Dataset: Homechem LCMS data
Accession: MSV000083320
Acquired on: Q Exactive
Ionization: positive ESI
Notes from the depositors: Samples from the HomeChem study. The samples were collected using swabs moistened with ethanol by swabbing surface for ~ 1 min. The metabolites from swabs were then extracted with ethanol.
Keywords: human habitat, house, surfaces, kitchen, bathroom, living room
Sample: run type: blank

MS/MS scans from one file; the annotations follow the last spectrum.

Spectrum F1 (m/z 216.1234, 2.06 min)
strong (>30%): 124.0759 [C7H10NO+ loss of C3H8O3] 180.1387 181.0860 [C10H13O3+ loss of H2O + NH3] 198.1120 [C10H16NO3+ loss of H2O] 198.1486
medium (5-30%): 86.0600 [C4H8NO+ loss of C6H10O3] 87.0440 [C4H7O2+ loss of C6H11NO2] 93.0698 [C7H9+ loss of C3H9NO4] 95.0492 [C6H7O+ loss of C4H11NO3] 98.0602 [C5H8NO+ loss of C5H10O3] 99.0439 [C5H7O2+ loss of C5H11NO2] 126.0911 [C7H12NO+ loss of C3H6O3] 135.0805 139.0753 [C8H11O2+ loss of C2H7NO2] 145.1016 163.0755 [C10H11O2+ loss of 2 H2O + NH3] 166.1230 170.1175 [C9H16NO2+ loss of CH2O2] 170.1539 199.0963 [C10H15O4+ loss of NH3] 201.0785 216.1231 [precursor]
Spectrum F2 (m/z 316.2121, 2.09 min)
strong (>30%): 102.0915 [C5H12NO+] 316.2122 [precursor]
medium (5-30%): 81.0701 [C6H9+] 84.0810 [C5H10N+] 115.0392 [C5H7O3+] 123.1169 [C9H15+ loss of C7H15NO5]
weak (<5%): 128.1071 [C7H14NO+ loss of C9H16O4] 256.1055 284.1004
Spectrum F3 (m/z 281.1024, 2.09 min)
strong (>30%): 81.0337 [C5H5O+] 191.0703 [C11H11O3+ loss of C3H6O3] 204.0783 [C12H12O3+•] 220.0733 [C12H12O4+•] 221.0811 [C12H13O4+ loss of C2H4O2] 235.0966 [C13H15O4+ loss of CH2O2] 263.0917 [C14H15O5+ loss of H2O]
medium (5-30%): 176.0833 [C11H12O2+•] 178.0626 [C10H10O3+•] 181.0860 [C10H13O3+ loss of C4H4O3] 191.0342 [C10H7O4+ loss of C4H10O2] 192.0781 [C11H12O3+•] 195.1017 [C11H15O3+ loss of C3H2O3] 197.0809 [C10H13O4+ loss of C4H4O2] 205.0499 [C11H9O4+ loss of C3H8O2] 206.0576 [C11H10O4+•] 209.0809 [C11H13O4+ loss of C3H4O2] 219.0657 [C12H11O4+ loss of C2H6O2] 223.0956 234.0890 [C13H14O4+•] 250.0841 [C13H14O5+•] 281.1022 [precursor]
Spectrum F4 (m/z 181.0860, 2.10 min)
strong (>30%): 95.0492 [C6H7O+ loss of C4H6O2] 99.0441 [C5H7O2+ loss of C5H6O] 135.0805 163.0755 [C10H11O2+ loss of H2O] 181.0859 [precursor]
medium (5-30%): 79.0545 [C6H7+ loss of C4H6O3] 83.0493 [C5H7O+ loss of C5H6O2] 91.0543 [C7H7+ loss of C3H6O3] 93.0700 [C7H9+ loss of C3H4O3] 97.0649 [C6H9O+ loss of C4H4O2] 107.0856 [C8H11+ loss of C2H2O3] 111.0805 [C7H11O+ loss of C3H2O2] 117.0699 [C9H9+ loss of CH2O2 + H2O] 121.0649 [C8H9O+ loss of C2H4O2] 121.1012 123.0441 [C7H7O2+ loss of C3H6O] 123.0805 139.0754 [C8H11O2+ loss of C2H2O] 153.0911 [C9H13O2+ loss of CO] 171.0652
weak (<5%): 85.0286 [C4H5O2+ loss of C6H8O] 163.1116
Spectrum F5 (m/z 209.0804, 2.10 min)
strong (>30%): 166.0627 [C9H10O3+•] 178.0626 [C10H10O3+•] 194.0575 [C10H10O4+•] 209.0803 [precursor]
medium (5-30%): 109.0649 [C7H9O+ loss of C4H4O3] 121.0649 [C8H9O+ loss of C3H4O3] 123.0805 136.0520 149.0962 151.0755 [C9H11O2+ loss of C2H2O2] 163.0392 [C9H7O3+ loss of C2H6O] 163.1120 167.1069 179.0340 [C9H7O4+ loss of C2H6] 181.0860 [C10H13O3+ loss of CO] 191.1064
weak (<5%): 93.0700 107.0857 [C8H11+ loss of C3H2O4] 121.1014 131.0856 149.0600 [C9H9O2+ loss of C2H4O2] 177.0549 [C10H9O3+ loss of CH4O]

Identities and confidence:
F1 (216.1234): Composition C10H18NO4+; not identified further. Confidence 0.99.
F2 (316.2121): C16H30NO5+; most likely C16H29NO5 as [M+H]+. No structure assigned. Likely class: Fatty Acyls.
Possible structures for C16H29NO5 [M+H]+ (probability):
COC(=O)CCC(=O)OCCN1C(C)(C)CC(O)CC1(C)C 11%
CC1(C)CC(OC(=O)CCCC(=O)O)CC(C)(C)N1CCO (in silico) 3%
COC(=O)CCC(=O)OC1CC(C)(C)N(CCO)C(C)(C)C1 (in silico) 3%
something else 83%
F3 (281.1024): Composition C14H17O6+; not identified further. Confidence 0.99.
F4 (181.0860): Composition C10H13O3+; not identified further. Confidence 1.00.
F5 (209.0804): Composition C11H13O4+; not identified further. Confidence 0.99.
